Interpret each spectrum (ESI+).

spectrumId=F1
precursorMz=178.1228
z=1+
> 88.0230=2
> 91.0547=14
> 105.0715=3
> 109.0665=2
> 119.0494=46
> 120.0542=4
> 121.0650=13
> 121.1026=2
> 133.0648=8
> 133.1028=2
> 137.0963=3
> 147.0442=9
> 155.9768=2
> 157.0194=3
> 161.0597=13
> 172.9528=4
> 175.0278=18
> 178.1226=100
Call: Composition C11H16NO+; not identified further. Estimated probability 1.00. Retention time: 168 s.
Fragment ions: m/z 178.1226 precursor | m/z 137.0963 C9H13O+ | m/z 133.0648 C9H9O+ | m/z 121.0650 C8H9O+ | m/z 119.0494 C8H7O+ | m/z 91.0547 C7H7+

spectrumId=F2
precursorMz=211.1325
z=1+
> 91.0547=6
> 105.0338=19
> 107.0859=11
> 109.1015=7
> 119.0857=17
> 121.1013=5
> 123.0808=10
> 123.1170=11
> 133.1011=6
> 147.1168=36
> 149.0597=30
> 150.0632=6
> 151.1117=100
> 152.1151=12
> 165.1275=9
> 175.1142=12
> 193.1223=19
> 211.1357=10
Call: Composition C12H19O3+; not identified further. Estimated probability 1.00. Retention time: 145 s.
Fragment ions: m/z 211.1357 precursor | m/z 193.1223 C12H17O2+ | m/z 165.1275 C11H17O+ | m/z 151.1117 C10H15O+ | m/z 149.0597 C9H9O2+ | m/z 147.1168 C11H15+ | m/z 133.1011 C10H13+ | m/z 123.1170 C9H15+ | m/z 123.0808 C8H11O+ | m/z 121.1013 C9H13+ | m/z 119.0857 C9H11+ | m/z 109.1015 C8H13+ | m/z 107.0859 C8H11+ | m/z 105.0338 C7H5O+ | m/z 91.0547 C7H7+

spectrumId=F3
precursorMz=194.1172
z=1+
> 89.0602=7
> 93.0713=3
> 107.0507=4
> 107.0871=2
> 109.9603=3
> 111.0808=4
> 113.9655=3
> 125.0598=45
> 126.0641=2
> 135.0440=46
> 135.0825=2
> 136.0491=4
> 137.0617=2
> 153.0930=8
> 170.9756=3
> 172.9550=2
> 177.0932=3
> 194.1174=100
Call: Composition C11H16NO2+; not identified further. Estimated probability 0.99. Retention time: 134 s.
Fragment ions: m/z 194.1174 precursor | m/z 135.0440 C8H7O2+ | m/z 125.0598 C7H9O2+ | m/z 111.0808 C7H11O+

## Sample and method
Species named by the depositors: Bike
Instrument: Q Exactive
Preparation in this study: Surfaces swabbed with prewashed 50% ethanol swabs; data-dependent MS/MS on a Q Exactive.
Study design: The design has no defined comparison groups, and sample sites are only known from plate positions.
This injection: extract: 50% ethanol swab; setting: bike and helmet surfaces; material: swab of bike, helmet or lock surface
Dataset: Wide MS Course Human Habitat Group 1
MassIVE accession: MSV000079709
